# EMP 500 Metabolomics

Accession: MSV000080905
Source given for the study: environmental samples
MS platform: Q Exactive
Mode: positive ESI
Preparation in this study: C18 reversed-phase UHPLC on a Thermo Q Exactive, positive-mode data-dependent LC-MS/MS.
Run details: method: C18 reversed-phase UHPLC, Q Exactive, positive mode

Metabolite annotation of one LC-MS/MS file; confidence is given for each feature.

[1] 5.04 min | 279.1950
55.055   4 [C4H7+] / 67.055   6 [C5H7+] / 69.034   17 [C4H5O+] / 69.070   6 [C5H9+] / 71.049   5 [C4H7O+] / 79.054   3 [C6H7+] / 81.070   10 [C6H9+] / 93.070   7 [C7H9+] / 95.049   4 [C6H7O+] / 95.086   13 [C7H11+] / 105.070   5 [C8H9+] / 107.085   6 [C8H11+] / 109.065   4 [C7H9O+] / 109.101   9 [C8H13+] / 119.086   9 [C9H11+] / 121.101   7 [C9H13+] / 123.080   6 [C8H11O+] / 133.101   6 [C10H13+] / 135.080   12 [C9H11O+] / 137.096   54 [C9H13O+] / 145.101   4 [C11H13+] / 147.117   3 [C11H15+] / 149.024   9 / 149.096   3 [C10H13O+] / 159.117   3 [C12H15+] / 233.191   5 [C16H25O+] / 261.185   18 [C17H25O2+] / 279.195   100 [C17H27O3+ precursor]
The ion is C17H27O3+.

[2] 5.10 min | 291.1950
67.055   4 [C5H7+] / 69.034   20 [C4H5O+] / 71.049   7 [C4H7O+] / 79.054   4 [C6H7+] / 81.070   6 [C6H9+] / 91.054   6 [C7H7+] / 93.070   14 [C7H9+] / 95.049   8 [C6H7O+] / 95.086   15 [C7H11+] / 105.070   4 [C8H9+] / 107.085   5 [C8H11+] / 109.101   6 [C8H13+] / 119.086   7 [C9H11+] / 121.065   5 [C8H9O+] / 123.080   8 [C8H11O+] / 135.080   100 [C9H11O+] / 137.096   18 [C9H13O+] / 145.101   4 [C11H13+] / 147.081   4 [C10H11O+] / 149.096   39 [C10H13O+] / 161.096   5 [C11H13O+] / 163.112   12 [C11H15O+] / 171.117   5 [C13H15+] / 175.112   4 [C12H15O+] / 189.128   4 [C13H17O+] / 241.159   4 / 259.169   9 / 291.195   61 [C18H27O3+ precursor]
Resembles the [M+H-H2O]+ spectrum of FA 18:3;O (m/z 277.2162); the precursor differs by +O -H2. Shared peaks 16, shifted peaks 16. Ion formula C18H27O3+. The scaffold is a hypothesis.

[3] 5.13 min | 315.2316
69.070   14 [C5H9+] / 80.948   16 / 81.070   18 [C6H9+] / 91.054   20 [C7H7+] / 93.070   15 [C7H9+] / 117.070   67 [C9H9+] / 129.070   85 [C10H9+] / 131.086   45 [C10H11+] / 141.070   19 [C11H9+] / 143.086   77 [C11H11+] / 145.101   19 [C11H13+] / 155.086   27 [C12H11+] / 157.101   72 [C12H13+] / 167.085   22 [C13H11+] / 169.101   25 [C13H13+] / 171.080   15 [C12H11O+] / 171.117   36 [C13H15+] / 181.101   48 / 185.096   57 [C13H13O+] / 185.132   27 [C14H17+] / 195.117   27 / 199.112   32 [C14H15O+] / 199.148   17 [C15H19+] / 241.195   63 [C18H25+] / 255.211   18 [C19H27+] / 265.195   54 [C20H25+] / 283.205   63 [C20H27O+] / 315.232   100 [C21H31O2+ precursor]
The ion is C21H31O2+.

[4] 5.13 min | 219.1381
67.055   4 [C5H7+] / 79.055   6 [C6H7+] / 81.070   4 / 82.945   8 / 87.044   6 [C4H7O2+] / 91.054   23 [C7H7+] / 103.054   7 [C8H7+] / 105.070   16 [C8H9+] / 117.070   20 [C9H9+] / 119.085   4 / 131.086   14 [C10H11+] / 141.070   23 [C11H9+] / 143.086   20 [C11H11+] / 145.065   2 / 145.101   100 [C11H13+] / 146.104   6 / 159.117   33 [C12H15+] / 169.101   72 [C13H13+] / 170.105   5 / 187.112   68 [C13H15O+] / 188.116   5 / 219.139   27 [C14H19O2+ precursor]
The ion is C14H19O2+.

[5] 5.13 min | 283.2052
69.070   7 [C5H9+] / 71.086   29 [C5H11+] / 73.029   4 / 81.070   4 [C6H9+] / 89.060   44 / 95.085   8 [C7H11+] / 99.080   16 [C6H11O+] / 129.070   15 [C10H9+] / 131.085   5 [C10H11+] / 133.086   19 / 141.070   10 [C11H9+] / 143.086   11 [C11H11+] / 155.085   10 [C12H11+] / 157.101   9 [C12H13+] / 167.086   10 [C13H11+] / 169.101   53 [C13H13+] / 171.116   7 [C13H15+] / 181.101   22 [C14H13+] / 183.117   13 [C14H15+] / 185.133   14 [C14H17+] / 195.117   16 [C15H15+] / 199.112   4 [C14H15O+] / 199.148   11 [C15H19+] / 209.132   8 [C16H17+] / 239.149   8 / 242.284   10 / 265.196   26 [C20H25+] / 283.205   100 [C20H27O+ precursor]
The ion is C20H27O+.

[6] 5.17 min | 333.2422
67.055   21 [C5H7+] / 71.086   100 [C5H11+] / 81.070   30 [C6H9+] / 85.101   21 [C6H13+] / 91.054   45 [C7H7+] / 93.070   19 [C7H9+] / 95.086   13 [C7H11+] / 99.081   61 [C6H11O+] / 105.070   17 [C8H9+] / 113.096   13 [C7H13O+] / 117.070   36 [C9H9+] / 119.086   26 [C9H11+] / 129.070   24 [C10H9+] / 131.086   25 [C10H11+] / 133.101   15 [C10H13+] / 141.127   21 [C9H17O+] / 143.086   26 [C11H11+] / 145.101   30 [C11H13+] / 151.112   24 [C10H15O+] / 161.096   32 [C11H13O+] / 169.101   37 [C13H13+] / 171.117   17 [C13H15+] / 185.133   18 [C14H17+] / 187.112   32 [C13H15O+] / 203.143   19 [C14H19O+] / 283.205   14 [C20H27O+] / 301.216   14 [C20H29O2+] / 333.241   16 [C21H33O3+ precursor]
C21H33O3+; most likely C21H32O3 as [M+H]+. No structure assigned.

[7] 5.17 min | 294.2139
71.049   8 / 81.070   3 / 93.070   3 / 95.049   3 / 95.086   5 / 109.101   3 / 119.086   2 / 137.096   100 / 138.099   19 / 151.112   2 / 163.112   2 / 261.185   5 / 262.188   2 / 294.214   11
Not annotated.

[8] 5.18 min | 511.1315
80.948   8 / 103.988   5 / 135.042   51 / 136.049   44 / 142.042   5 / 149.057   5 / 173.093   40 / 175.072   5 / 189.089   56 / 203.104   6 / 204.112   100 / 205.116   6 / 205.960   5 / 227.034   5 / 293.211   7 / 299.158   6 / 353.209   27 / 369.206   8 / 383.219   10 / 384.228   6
No annotation.

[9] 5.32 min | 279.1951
55.055   4 [C4H7+] / 67.055   5 [C5H7+] / 69.034   16 [C4H5O+] / 69.070   4 [C5H9+] / 71.049   3 [C4H7O+] / 79.054   3 [C6H7+] / 81.070   10 [C6H9+] / 93.070   7 [C7H9+] / 95.049   3 [C6H7O+] / 95.086   14 [C7H11+] / 105.070   5 [C8H9+] / 107.085   5 [C8H11+] / 109.065   3 [C7H9O+] / 109.101   8 [C8H13+] / 119.086   8 [C9H11+] / 121.101   6 [C9H13+] / 123.081   6 [C8H11O+] / 131.086   3 [C10H11+] / 133.101   6 [C10H13+] / 135.080   9 [C9H11O+] / 137.096   46 [C9H13O+] / 145.101   3 [C11H13+] / 149.023   3 / 149.096   3 [C10H13O+] / 159.117   3 [C12H15+] / 233.190   4 [C16H25O+] / 261.185   17 [C17H25O2+] / 279.195   100 [C17H27O3+ precursor]
The ion is C17H27O3+.

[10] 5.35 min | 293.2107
55.055   4 [C4H7+] / 67.055   8 [C5H7+] / 69.034   18 [C4H5O+] / 69.070   6 [C5H9+] / 71.049   9 [C4H7O+] / 79.055   4 [C6H7+] / 81.070   12 [C6H9+] / 93.070   11 [C7H9+] / 95.049   4 [C6H7O+] / 95.086   18 [C7H11+] / 105.070   6 [C8H9+] / 107.086   7 [C8H11+] / 109.101   10 [C8H13+] / 119.086   9 [C9H11+] / 121.101   7 [C9H13+] / 123.080   5 [C8H11O+] / 123.117   4 [C9H15+] / 133.101   7 [C10H13+] / 135.080   12 [C9H11O+] / 137.096   100 [C9H13O+] / 145.101   4 [C11H13+] / 147.117   5 [C11H15+] / 149.096   4 [C10H13O+] / 159.117   5 [C12H15+] / 163.112   5 [C11H15O+] / 233.191   7 [C16H25O+] / 261.185   30 [C17H25O2+] / 293.211   87 [C18H29O3+ precursor]
The ion is C18H29O3+.

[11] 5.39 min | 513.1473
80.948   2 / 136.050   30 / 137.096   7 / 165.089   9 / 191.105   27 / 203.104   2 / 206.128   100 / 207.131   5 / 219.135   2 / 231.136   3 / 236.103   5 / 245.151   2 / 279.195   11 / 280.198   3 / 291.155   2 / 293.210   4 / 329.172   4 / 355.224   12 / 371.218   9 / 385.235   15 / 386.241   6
Unassigned.

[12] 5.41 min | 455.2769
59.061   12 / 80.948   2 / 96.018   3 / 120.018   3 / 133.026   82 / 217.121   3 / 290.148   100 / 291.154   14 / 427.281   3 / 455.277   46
Unassigned.
